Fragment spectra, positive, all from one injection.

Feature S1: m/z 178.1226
• 58.0656; 218 [C3H8N+]
• 81.0701; 11
• 88.0216; 20
• 88.9683; 11
• 91.0542; 141 [C7H7+]
• 119.0491; 507 [C8H7O+]
• 120.0527; 16
• 146.9615; 15
• 155.9747; 37
• 161.0603; 12
• 178.1225; 999 [C11H16NO+ precursor]
Which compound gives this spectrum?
Ion formula C11H16NO+; adduct and structure open. Class: Benzene and substituted derivatives. Confidence 1.00. RT = 282 s.
Structure candidates for C11H16NO [M]+, most likely first: (3-formylphenyl)methyl-trimethylazanium, C[N+](C)(C)Cc1cccc(C=O)c1: 34%; (2-formylphenyl)methyl-trimethylazanium, C[N+](C)(C)Cc1ccccc1C=O: 27%; trimethyl(phenacyl)azanium, C[N+](C)(C)CC(=O)c1ccccc1: 16%; (4-formylphenyl)methyl-trimethylazanium, C[N+](C)(C)Cc1ccc(C=O)cc1: 4%; none of these: 19%

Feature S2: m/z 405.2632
• 81.0701; 77 [C6H9+]
• 93.0696; 72 [C7H9+]
• 95.0854; 200 [C7H11+]
• 107.0852; 142 [C8H11+]
• 121.1012; 264 [C9H13+]
• 145.1013; 178 [C11H13+]
• 147.1163; 68 [C11H15+]
• 157.1011; 64 [C12H13+]
• 163.1120; 69 [C11H15O+]
• 171.1171; 75 [C13H15+]
• 173.1325; 142 [C13H17+]
• 183.1175; 63 [C14H15+]
• 209.1320; 83 [C16H17+]
• 243.1383; 437 [C16H19O2+]
• 269.1539; 183
• 305.2240; 63
• 309.1844; 76 [C21H25O2+]
• 315.2115; 66 [C24H27+]
• 325.2167; 65 [C22H29O2+]
• 333.2209; 293 [C24H29O+]
• 341.2473; 129 [C23H33O2+]
• 351.2321; 999 [C24H31O2+]
• 352.2349; 186
• 353.2467; 84
• 369.2426; 699 [C24H33O3+]
• 371.2582; 164
• 387.2535; 489 [C24H35O4+]
• 405.2631; 218 [C24H37O5+ precursor]
Best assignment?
Likely formula C24H36O5 ([M+H]+, ion C24H37O5+). Class: Steroids and steroid derivatives. Confidence 0.83. RT = 256 s.
Structure candidates for C24H36O5 [M+H]+, most likely first: 12alpha-hydroxy-3,7-diketocholanic acid, CC(CCC(=O)O)C1CCC2C3C(=O)CC4CC(=O)CCC4(C)C3CC(O)C12C: 15%; 3alpha,12alpha-Dihydroxy-6-oxo-5beta-chol-7-en-24-oic Acid, CC(CCC(=O)O)C1CCC2C3=CC(=O)C4CC(O)CCC4(C)C3CC(O)C21C: 9%; 6,7-diketolithocholic acid, CC(CCC(=O)O)C1CCC2C3C(=O)C(=O)C4CC(O)CCC4(C)C3CCC12C: 4%; 3alpha-Hydroxy-1,7-dioxo-5beta-cholan-24-oic Acid, CC(CCC(=O)O)C1CCC2C3C(=O)CC4CC(O)CC(=O)C4(C)C3CCC12C: 4%; 2beta,3beta-Dihydroxy-6-oxo-5alpha-chol-7-en-24-oic acid, CC(CCC(=O)O)C1CCC2C3=CC(=O)C4CC(O)C(O)CC4(C)C3CCC21C: 3%; none of these: 65%

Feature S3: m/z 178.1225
• 55.9348; 14
• 58.0655; 169 [C3H8N+]
• 88.0216; 47
• 91.0542; 136 [C7H7+]
• 119.0491; 506 [C8H7O+]
• 120.0521; 17
• 128.9508; 49
• 131.9748; 17
• 146.9610; 38
• 155.9751; 69
• 178.1226; 999 [C11H16NO+ precursor]
Annotation?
Ion formula C11H16NO+; adduct and structure open. Confidence 1.00. RT = 250 s.
Structure candidates for C11H16NO [M]+, most likely first: (3-formylphenyl)methyl-trimethylazanium, C[N+](C)(C)Cc1cccc(C=O)c1: 34%; (2-formylphenyl)methyl-trimethylazanium, C[N+](C)(C)Cc1ccccc1C=O: 27%; trimethyl(phenacyl)azanium, C[N+](C)(C)CC(=O)c1ccccc1: 16%; (4-formylphenyl)methyl-trimethylazanium, C[N+](C)(C)Cc1ccc(C=O)cc1: 4%; none of these: 19%

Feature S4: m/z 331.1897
• 62.9479; 38
• 66.9345; 46
• 71.0859; 40
• 76.9293; 45
• 109.1012; 85 [C8H13+]
• 147.1164; 90 [C11H15+]
• 149.0600; 323 [C9H9O2+]
• 157.1014; 49 [C12H13+]
• 159.1162; 51 [C12H15+]
• 179.1828; 48
• 193.1220; 91 [C12H17O2+]
• 203.1060; 191 [C13H15O2+]
• 217.1588; 368 [C15H21O+]
• 218.1593; 55
• 235.1694; 999 [C15H23O2+]
• 236.1730; 237
• 239.1799; 71 [C18H23+]
• 267.1731; 185 [C19H23O+]
• 285.1848; 183 [C19H25O2+]
• 308.8991; 57
• 313.1791; 80 [C20H25O3+]
• 331.1892; 411 [C20H27O4+ precursor]
Annotation?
Ion formula C20H27O4+; adduct and structure open. Confidence 1.00. RT = 280 s

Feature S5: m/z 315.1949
• 69.0702; 25
• 81.0699; 34
• 95.0855; 57 [C7H11+]
• 145.1010; 29
• 149.0599; 27
• 149.0962; 27
• 157.1010; 38
• 158.1539; 112
• 169.1012; 31
• 175.1116; 117 [C12H15O+]
• 181.1012; 33
• 183.1168; 34
• 189.1272; 66 [C13H17O+]
• 195.1167; 295 [C15H15+]
• 196.1202; 25
• 199.1114; 24
• 201.1273; 24
• 209.1324; 78 [C16H17+]
• 213.1272; 94 [C15H17O+]
• 223.1481; 55 [C17H19+]
• 227.1433; 25
• 251.1791; 605 [C19H23+]
• 252.1825; 61
• 269.1895; 999 [C19H25O+]
• 270.1928; 104
• 279.1738; 40
• 297.1840; 103 [C20H25O2+]
• 315.1948; 115 [C20H27O3+ precursor]
Which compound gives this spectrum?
Ion formula C20H27O3+; adduct and structure open. Confidence 1.00. RT = 275 s

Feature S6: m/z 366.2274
• 81.0701; 41 [C6H9+]
• 95.0857; 34
• 173.0964; 41 [C12H13O+]
• 209.1325; 80
• 211.1116; 225
• 211.1483; 33
• 249.1637; 76 [C19H21+]
• 267.1739; 999 [C19H23O+]
• 268.1774; 90
• 285.1843; 260 [C19H25O2+]
• 295.1685; 36
• 313.1786; 193 [C20H25O3+]
• 331.1899; 530 [C20H27O4+]
• 332.1943; 73
Which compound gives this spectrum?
Likely formula C20H28O5 ([M+NH4]+, ion C20H32NO5+). Confidence 0.94. RT = 242 s

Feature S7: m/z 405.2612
• 81.0700; 71 [C6H9+]
• 93.0698; 64 [C7H9+]
• 101.0596; 33 [C5H9O2+]
• 107.0856; 97 [C8H11+]
• 109.1010; 38 [C8H13+]
• 121.0647; 76 [C8H9O+]
• 125.0961; 38 [C8H13O+]
• 131.0854; 59 [C10H11+]
• 147.1171; 34 [C11H15+]
• 157.1014; 62 [C12H13+]
• 159.1164; 78 [C12H15+]
• 169.1017; 31 [C13H13+]
• 175.1115; 32 [C12H15O+]
• 183.1167; 33 [C14H15+]
• 211.1489; 61 [C16H19+]
• 227.1444; 65
• 293.1901; 89 [C21H25O+]
• 311.1995; 38 [C21H27O2+]
• 333.2207; 253 [C24H29O+]
• 351.2319; 473 [C24H31O2+]
• 353.2478; 195
• 369.2425; 388 [C24H33O3+]
• 370.2451; 37
• 371.2591; 227
• 373.0795; 35
• 375.2508; 75
• 387.2550; 115
• 405.2619; 999 [C24H37O5+ precursor]
What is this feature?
Likely formula C24H36O5 ([M+H]+, ion C24H37O5+). Class: Steroids and steroid derivatives. Confidence 0.80. RT = 285 s.
Structure candidates for C24H36O5 [M+H]+, most likely first: 7beta-hydroxy-3,12-dioxo-5beta-cholan-24-oate, CC(CCC(=O)O)C1CCC2C3C(O)CC4CC(=O)CCC4(C)C3CC(=O)C12C: 12%; 3alpha,12alpha-Dihydroxy-6-oxo-5beta-chol-7-en-24-oic Acid, CC(CCC(=O)O)C1CCC2C3=CC(=O)C4CC(O)CCC4(C)C3CC(O)C21C: 4%; none of these: 84%

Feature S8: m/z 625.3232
• 124.0759; 176 [C7H10NO+]
• 138.0916; 183 [C8H12NO+]
• 140.0672; 48
• 148.0755; 90 [C9H10NO+]
• 150.0912; 67 [C9H12NO+]
• 164.0711; 177 [C9H10NO2+]
• 166.0863; 95 [C9H12NO2+]
• 180.1024; 193 [C10H14NO2+]
• 182.0798; 56
• 194.0815; 49 [C10H12NO3+]
• 271.1470; 63 [C21H19+]
• 289.1537; 70 [C16H21N2O3+]
• 292.1177; 160 [C15H18NO5+]
• 301.1529; 298 [C14H23NO6+•]
• 303.1689; 63
• 321.1426; 69
• 322.8742; 53
• 359.1608; 86 [C19H23N2O5+]
• 377.1707; 999 [C19H25N2O6+]
• 378.1745; 73
• 464.2209; 116 [C31H30NO3+]
• 466.2331; 50 [C26H32N3O5+]
• 470.2284; 380 [C25H32N3O6+]
• 482.2259; 146
• 483.2283; 70
• 500.2381; 806 [C26H34N3O7+]
• 501.2407; 57
• 502.2545; 68 [C26H36N3O7+]
What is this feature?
Likely formula C33H44N4O8 ([M+H]+, ion C33H45N4O8+). Confidence 0.95. RT = 245 s

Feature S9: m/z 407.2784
• 81.0700; 81 [C6H9+]
• 93.0698; 69 [C7H9+]
• 95.0856; 84 [C7H11+]
• 107.0854; 91 [C8H11+]
• 119.0857; 66 [C9H11+]
• 133.1009; 73 [C10H13+]
• 145.1012; 122 [C11H13+]
• 147.1168; 122 [C11H15+]
• 157.1009; 110 [C12H13+]
• 159.1170; 86 [C12H15+]
• 161.1327; 79 [C12H17+]
• 197.1325; 123 [C15H17+]
• 199.1478; 94 [C15H19+]
• 213.1638; 213 [C16H21+]
• 225.1634; 73
• 227.1437; 72
• 231.1737; 67 [C16H23O+]
• 243.1377; 320
• 245.1540; 87 [C16H21O2+]
• 271.1693; 80
• 307.2416; 255 [C23H31+]
• 317.2263; 74 [C24H29+]
• 325.2527; 129 [C23H33O+]
• 335.2365; 277 [C24H31O+]
• 353.2474; 999 [C24H33O2+]
• 354.2507; 110
• 371.2586; 354 [C24H35O3+]
• 389.2682; 158 [C24H37O4+]
What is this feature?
C24H38O5, seen as [M+H]+. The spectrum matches 3-alpha-7-beta-12-keto, CC(CCC(=O)O)C1CCC2C3C(O)CC4CC(O)CCC4(C)C3CC(=O)C12C (MSI level 2). RT = 278 s

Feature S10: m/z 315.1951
• 69.0701; 32
• 81.0700; 34
• 95.0854; 53 [C7H11+]
• 145.1014; 52 [C11H13+]
• 149.0598; 93 [C9H9O2+]
• 149.0960; 56 [C10H13O+]
• 157.1011; 38
• 169.1015; 39
• 175.1118; 90 [C12H15O+]
• 181.1010; 37
• 183.1166; 43 [C14H15+]
• 189.1271; 70 [C13H17O+]
• 195.1169; 286 [C15H15+]
• 196.1213; 24
• 199.1121; 25
• 209.1324; 74 [C16H17+]
• 213.1275; 73 [C15H17O+]
• 223.1484; 62 [C17H19+]
• 227.1431; 50 [C16H19O+]
• 236.1558; 23
• 251.1791; 566 [C19H23+]
• 252.1819; 64
• 255.1739; 23
• 269.1895; 999 [C19H25O+]
• 270.1927; 133
• 279.1757; 43
• 297.1845; 157 [C20H25O2+]
• 315.1950; 198 [C20H27O3+ precursor]
Identity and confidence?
Ion formula C20H27O3+; adduct and structure open. Class: Prenol lipids. Confidence 1.00. RT = 263 s

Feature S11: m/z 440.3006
• 67.0545; 41 [C5H7+]
• 81.0702; 58 [C6H9+]
• 93.0698; 56 [C7H9+]
• 95.0858; 50 [C7H11+]
• 105.0698; 53 [C8H9+]
• 107.0853; 58 [C8H11+]
• 119.0854; 47 [C9H11+]
• 149.0966; 54 [C10H13O+]
• 157.1002; 67 [C12H13+]
• 183.1167; 59 [C14H15+]
• 209.1322; 211 [C16H17+]
• 221.9639; 48
• 223.1477; 58 [C17H19+]
• 225.1298; 58
• 227.1437; 93 [C16H19O+]
• 245.1537; 46
• 263.2299; 42
• 269.1548; 67
• 285.1839; 74
• 315.2099; 178
• 333.2214; 517
• 351.2321; 999 [C24H31O2+]
• 352.2345; 75
• 369.2422; 818 [C24H33O3+]
• 387.2533; 998 [C24H35O4+]
• 388.2564; 60
• 405.2632; 188 [C24H37O5+]
• 431.1521; 47
What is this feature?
Likely formula C24H38O6 ([M+NH4]+, ion C24H42NO6+). Class: Steroids and steroid derivatives. Confidence 0.97. RT = 244 s.
Structure candidates for C24H38O6 [M+NH4]+, most likely first: CC(CCC(=O)O)C1CCC2C3C(=O)C(O)C4CC(O)CCC4(C)C3CC(O)C12C: 15%; CC(CCC(=O)O)C1CCC2C3C(O)CC4CC(=O)C(O)CC4(C)C3CC(O)C12C: 3%; none of these: 82%

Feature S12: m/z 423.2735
• 81.0701; 200 [C6H9+]
• 93.0698; 178 [C7H9+]
• 95.0856; 224 [C7H11+]
• 107.0854; 76 [C8H11+]
• 109.1013; 68 [C8H13+]
• 143.0856; 73 [C11H11+]
• 145.1016; 69 [C11H13+]
• 147.1166; 99 [C11H15+]
• 159.1169; 185 [C12H15+]
• 169.1010; 172 [C13H13+]
• 185.1319; 67 [C14H17+]
• 197.1314; 79
• 209.1327; 100 [C16H17+]
• 211.1476; 378 [C16H19+]
• 225.1642; 231 [C17H21+]
• 229.1587; 216 [C16H21O+]
• 253.1572; 169
• 271.1692; 176
• 305.2238; 171
• 323.2372; 184 [C23H31O+]
• 333.2215; 214 [C24H29O+]
• 341.2472; 71 [C23H33O2+]
• 351.2321; 979 [C24H31O2+]
• 352.2366; 73
• 369.2429; 999 [C24H33O3+]
• 387.2521; 369 [C24H35O4+]
• 405.2636; 266 [C24H37O5+]
• 423.2794; 83
Identity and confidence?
Level 3: related to the [M+H]+ ion of 3-alpha-7-beta-12-keto, CC(CCC(=O)O)C1CCC2C3C(O)CC4CC(O)CCC4(C)C3CC(=O)C12C, with +O (+15.9949 Da). Formula C24H38O6, [M+H]+. The formula is firmer than the structure. RT = 243 s

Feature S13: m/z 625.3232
• 124.0757; 140 [C7H10NO+]
• 138.0913; 127 [C8H12NO+]
• 164.0707; 33
• 166.0858; 54 [C9H12NO2+]
• 180.0648; 34
• 180.1018; 181 [C10H14NO2+]
• 198.0764; 43 [C9H12NO4+]
• 245.1271; 41
• 275.1388; 56 [C15H19N2O3+]
• 289.1539; 58 [C16H21N2O3+]
• 292.1181; 59 [C15H18NO5+]
• 299.1378; 45 [C17H19N2O3+]
• 301.1543; 247 [C17H21N2O3+]
• 313.1539; 31
• 317.1487; 41 [C17H21N2O4+]
• 333.1435; 113 [C17H21N2O5+]
• 346.1509; 106 [C15H24NO8+]
• 359.1595; 179 [C19H23N2O5+]
• 377.1708; 821 [C19H25N2O6+]
• 378.1743; 47
• 464.2176; 119 [C26H30N3O5+]
• 466.2320; 51 [C26H32N3O5+]
• 470.2265; 382 [C25H32N3O6+]
• 471.2334; 59
• 482.2285; 123 [C26H32N3O6+]
• 500.2386; 999 [C26H34N3O7+]
• 501.2424; 107
• 543.2295; 34
What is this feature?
Likely formula C33H44N4O8 ([M+H]+, ion C33H45N4O8+). Class: Tetrapyrroles and derivatives. Confidence 0.94. RT = 270 s

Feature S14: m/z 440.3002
• 81.0699; 20
• 209.1326; 29
• 217.1594; 63 [C15H21O+]
• 235.1692; 52 [C15H23O2+]
• 245.1535; 26
• 315.2101; 32
• 333.2210; 84
• 351.2324; 169 [C24H31O2+]
• 352.2348; 22
• 369.2426; 149 [C24H33O3+]
• 387.2530; 999 [C24H35O4+]
• 388.2563; 132
What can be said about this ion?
Likely formula C24H38O6 ([M+NH4]+, ion C24H42NO6+). Confidence 0.97. RT = 269 s.
Structure candidates for C24H38O6 [M+NH4]+, most likely first: CC(CCC(=O)O)C1CCC2C3C(O)CC4CC(O)CCC4(C)C3C(=O)C(O)C12C: 10%; CC(CCC(=O)O)C1CCC2C3C(=O)C(O)C4CC(O)CCC4(C)C3CC(O)C12C: 8%; Monoketocholic acid, CC(CCC(=O)O)C1CCC2C3C(O)CC4CC(O)CC(=O)C4(C)C3CC(O)C12C: 4%; CC(CCC(=O)O)C1CCC2C3C(O)CC4CC(=O)C(O)CC4(C)C3CC(O)C12C: 3%; none of these: 75%

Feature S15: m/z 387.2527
• 81.0698; 126
• 93.0701; 86 [C7H9+]
• 105.0700; 89 [C8H9+]
• 107.0856; 109 [C8H11+]
• 109.0652; 120
• 119.0855; 118 [C9H11+]
• 125.0960; 120
• 127.0750; 122
• 133.1007; 112 [C10H13+]
• 145.1012; 124 [C11H13+]
• 157.1013; 141 [C12H13+]
• 159.1173; 95 [C12H15+]
• 171.1165; 118 [C13H15+]
• 185.1322; 117 [C14H17+]
• 209.1317; 125 [C16H17+]
• 227.1429; 108 [C16H19O+]
• 245.1537; 144 [C16H21O2+]
• 259.1696; 114 [C17H23O2+]
• 315.2112; 111 [C24H27+]
• 323.2372; 125 [C23H31O+]
• 333.2211; 567 [C24H29O+]
• 334.2257; 93
• 341.2479; 93
• 351.2321; 999 [C24H31O2+]
• 352.2354; 165
• 369.2421; 769 [C24H33O3+]
• 370.2452; 167
• 387.2530; 561 [C24H35O4+ precursor]
What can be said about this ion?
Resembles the [M+H-2H2O]+ spectrum of 3alpha,6beta,7beta,12alpha-Tetrahydroxy-5beta-cholan-24-oic Acid (CC(CCC(=O)O)C1CCC2C3C(O)C(O)C4CC(O)CCC4(C)C3CC(O)C12C, m/z 389.2686); the precursor differs by -H2. That gives C24H35O4+. Treat the relationship as a lead only. RT = 258 s

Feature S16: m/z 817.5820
• 81.0699; 105 [C6H9+]
• 95.0854; 64 [C7H11+]
• 105.0697; 61 [C8H9+]
• 107.0854; 60 [C8H11+]
• 109.1010; 65 [C8H13+]
• 119.0854; 52 [C9H11+]
• 121.1010; 65 [C9H13+]
• 133.1010; 71 [C10H13+]
• 135.1166; 81 [C10H15+]
• 145.1010; 89 [C11H13+]
• 147.1166; 114 [C11H15+]
• 149.1324; 57 [C11H17+]
• 159.1167; 270 [C12H15+]
• 161.1323; 158 [C12H17+]
• 173.1322; 104 [C13H17+]
• 175.1479; 52 [C13H19+]
• 181.1220; 50 [C11H17O2+]
• 185.1322; 51 [C14H17+]
• 193.1220; 50 [C12H17O2+]
• 199.1478; 73 [C15H19+]
• 207.1377; 47 [C13H19O2+]
• 213.1635; 80 [C16H21+]
• 319.2413; 65 [C24H31+]
• 337.2518; 144 [C24H33O+]
• 355.2629; 999 [C24H35O2+]
• 356.2662; 121
• 373.2733; 395 [C24H37O3+]
• 374.2767; 49
Identity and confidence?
Ion formula C48H81O10+; adduct and structure open. Class: Steroids and steroid derivatives. Confidence 1.00. RT = 271 s.
Structure candidates for C24H40O5 [2M+H]+, most likely first: Muricholic acid, CC(CCC(=O)O)C1CCC2C3C(O)C(O)C4CC(O)CCC4(C)C3CCC12C: 30%; none of these: 70%

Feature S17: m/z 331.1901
• 75.0445; 49 [C3H7O2+]
• 81.0700; 54 [C6H9+]
• 95.0855; 52 [C7H11+]
• 143.0857; 31
• 149.0600; 42 [C9H9O2+]
• 155.0856; 42 [C12H11+]
• 169.1016; 47 [C13H13+]
• 173.0961; 93 [C12H13O+]
• 181.1011; 32
• 185.0966; 36
• 187.1118; 70 [C13H15O+]
• 191.1070; 41 [C12H15O2+]
• 197.0964; 49 [C14H13O+]
• 199.1117; 42 [C14H15O+]
• 209.1323; 158 [C16H17+]
• 210.1391; 29
• 211.1117; 522 [C15H15O+]
• 211.1479; 60 [C16H19+]
• 212.1156; 41
• 225.1276; 49 [C16H17O+]
• 249.1635; 124 [C19H21+]
• 254.1664; 34
• 267.1740; 999 [C19H23O+]
• 268.1777; 126
• 285.1844; 417 [C19H25O2+]
• 286.1878; 56
• 313.1790; 90 [C20H25O3+]
• 331.1891; 131 [C20H27O4+ precursor]
Which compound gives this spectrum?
Ion formula C20H27O4+; adduct and structure open. Class: Prenol lipids. Confidence 1.00. RT = 241 s

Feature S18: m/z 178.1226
• 55.9350; 14
• 58.0656; 177 [C3H8N+]
• 59.0734; 18
• 88.0215; 45
• 91.0542; 153 [C7H7+]
• 105.0698; 10
• 115.9790; 10
• 117.0336; 20
• 119.0491; 505 [C8H7O+]
• 120.0521; 10
• 128.9507; 51
• 131.9745; 16
• 132.9588; 12
• 141.9590; 12
• 145.0286; 87
• 146.9612; 48
• 149.9853; 16
• 155.9744; 99
• 157.0707; 13
• 178.1226; 999 [C11H16NO+ precursor]
Best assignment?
Ion formula C11H16NO+; adduct and structure open. Confidence 1.00. RT = 238 s.
Structure candidates for C11H16NO [M]+, most likely first: (2-formylphenyl)methyl-trimethylazanium, C[N+](C)(C)Cc1ccccc1C=O: 28%; trimethyl(phenacyl)azanium, C[N+](C)(C)CC(=O)c1ccccc1: 17%; (3-formylphenyl)methyl-trimethylazanium, C[N+](C)(C)Cc1cccc(C=O)c1: 11%; (4-formylphenyl)methyl-trimethylazanium, C[N+](C)(C)Cc1ccc(C=O)cc1: 7%; none of these: 37%

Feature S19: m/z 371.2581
• 81.0700; 105 [C6H9+]
• 93.0700; 137 [C7H9+]
• 95.0854; 154 [C7H11+]
• 105.0699; 94 [C8H9+]
• 107.0853; 89 [C8H11+]
• 119.0856; 85 [C9H11+]
• 121.1011; 82 [C9H13+]
• 133.1009; 71 [C10H13+]
• 143.0854; 80 [C11H11+]
• 145.1011; 159 [C11H13+]
• 147.1167; 80 [C11H15+]
• 157.1010; 151 [C12H13+]
• 159.1171; 165 [C12H15+]
• 169.1008; 73 [C13H13+]
• 171.1167; 94 [C13H15+]
• 183.1164; 84 [C14H15+]
• 185.1321; 78 [C14H17+]
• 197.1321; 121 [C15H17+]
• 211.1481; 138 [C16H19+]
• 225.1636; 103 [C17H21+]
• 245.1540; 72 [C16H21O2+]
• 252.1876; 101 [C19H24+•]
• 253.1940; 72 [C19H25+]
• 317.2266; 82 [C24H29+]
• 335.2368; 179 [C24H31O+]
• 353.2476; 999 [C24H33O2+]
• 354.2521; 139
• 371.2585; 520 [C24H35O3+ precursor]
Identity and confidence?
Ion formula C24H35O3+; adduct and structure open. Class: Steroids and steroid derivatives. Confidence 1.00. RT = 237 s

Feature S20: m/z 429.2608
• 81.0699; 63 [C6H9+]
• 93.0699; 37 [C7H9+]
• 95.0853; 57 [C7H11+]
• 105.0699; 48 [C8H9+]
• 107.0853; 47 [C8H11+]
• 109.1011; 47 [C8H13+]
• 119.0853; 20 [C9H11+]
• 121.1009; 38 [C9H13+]
• 131.0855; 20 [C10H11+]
• 133.1012; 21 [C10H13+]
• 135.1166; 43 [C10H15+]
• 145.1010; 62 [C11H13+]
• 147.1168; 35 [C11H15+]
• 149.1324; 21 [C11H17+]
• 159.1173; 83 [C12H15+]
• 161.1323; 40 [C12H17+]
• 171.1164; 21 [C13H15+]
• 199.1484; 20 [C15H19+]
• 237.1121; 56 [C13H17O4+]
• 335.2361; 50
• 353.2485; 95 [C24H33O2+]
• 355.2636; 65 [C24H35O2+]
• 357.2712; 67
• 371.2570; 39
• 375.2765; 55
• 411.2493; 318 [C24H36NaO4+]
• 412.2532; 41
• 429.2603; 999 [C24H38NaO5+ precursor]
Annotation?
Likely formula C24H38O5 ([M+Na]+, ion C24H38NaO5+). Class: Steroids and steroid derivatives. Confidence 0.98. RT = 282 s.
Structure candidates for C24H38O5 [M+Na]+, most likely first: 3alpha,12beta-Dihydroxy-11-oxo-5beta-cholan-24-oic Acid, CC(CCC(=O)O)C1CCC2C3CCC4CC(O)CCC4(C)C3C(=O)C(O)C12C: 10%; CC(CCC(=O)O)C1CCC2C3C(O)C(=O)C4CC(O)CCC4(C)C3CCC12C: 9%; 3alpha,9alpha-Dihydroxy-11-oxo-5beta-cholan-24-oic Acid, CC(CCC(=O)O)C1CCC2C3CCC4CC(O)CCC4(C)C3(O)C(=O)CC12C: 9%; none of these: 72%

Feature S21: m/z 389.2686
• 81.0700; 134 [C6H9+]
• 85.0649; 131 [C5H9O+]
• 93.0700; 116 [C7H9+]
• 95.0856; 175 [C7H11+]
• 105.0698; 102 [C8H9+]
• 107.0856; 145 [C8H11+]
• 119.0855; 166 [C9H11+]
• 121.1011; 112 [C9H13+]
• 133.1013; 142 [C10H13+]
• 145.1008; 167 [C11H13+]
• 147.1165; 108 [C11H15+]
• 157.1012; 149 [C12H13+]
• 159.1169; 200 [C12H15+]
• 171.1165; 98 [C13H15+]
• 185.1324; 103 [C14H17+]
• 197.1320; 140 [C15H17+]
• 199.1480; 150 [C15H19+]
• 211.1479; 183 [C16H19+]
• 225.1631; 107 [C17H21+]
• 227.1432; 96 [C16H19O+]
• 245.1537; 93 [C16H21O2+]
• 317.2268; 121 [C24H29+]
• 335.2360; 374 [C24H31O+]
• 353.2473; 998 [C24H33O2+]
• 354.2512; 157
• 371.2581; 999 [C24H35O3+]
• 372.2616; 116
• 389.2714; 206 [C24H37O4+ precursor]
Annotation?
Ion formula C24H37O4+; adduct and structure open. Class: Steroids and steroid derivatives. Possibly formed in the source. Confidence 1.00. RT = 257 s

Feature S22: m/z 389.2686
• 81.0701; 160 [C6H9+]
• 93.0698; 104 [C7H9+]
• 95.0854; 242 [C7H11+]
• 105.0701; 122 [C8H9+]
• 107.0855; 128 [C8H11+]
• 119.0855; 92 [C9H11+]
• 121.1012; 106 [C9H13+]
• 123.0803; 95 [C8H11O+]
• 131.0859; 92 [C10H11+]
• 133.1012; 122 [C10H13+]
• 145.1012; 151 [C11H13+]
• 147.1170; 109 [C11H15+]
• 157.1011; 228 [C12H13+]
• 159.1165; 193 [C12H15+]
• 171.1164; 91 [C13H15+]
• 185.1324; 96 [C14H17+]
• 197.1327; 112 [C15H17+]
• 211.1484; 217 [C16H19+]
• 225.1641; 80 [C17H21+]
• 252.1871; 83
• 271.1686; 78 [C18H23O2+]
• 335.2367; 281 [C24H31O+]
• 352.2347; 84
• 353.2475; 999 [C24H33O2+]
• 354.2497; 164
• 371.2578; 664 [C24H35O3+]
• 372.2618; 133
• 389.2687; 301 [C24H37O4+ precursor]
Identity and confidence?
Ion formula C24H37O4+; adduct and structure open. Class: Steroids and steroid derivatives. Possibly formed in the source. Confidence 1.00. RT = 268 s

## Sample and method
Species: Mus musculus
MS platform: Q Exactive
Preparation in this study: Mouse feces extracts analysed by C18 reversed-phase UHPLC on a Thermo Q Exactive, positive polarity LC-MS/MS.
Medium: high-fat diet
Material: feces
Genotype: wild type
Data set: SEED - Fpr1
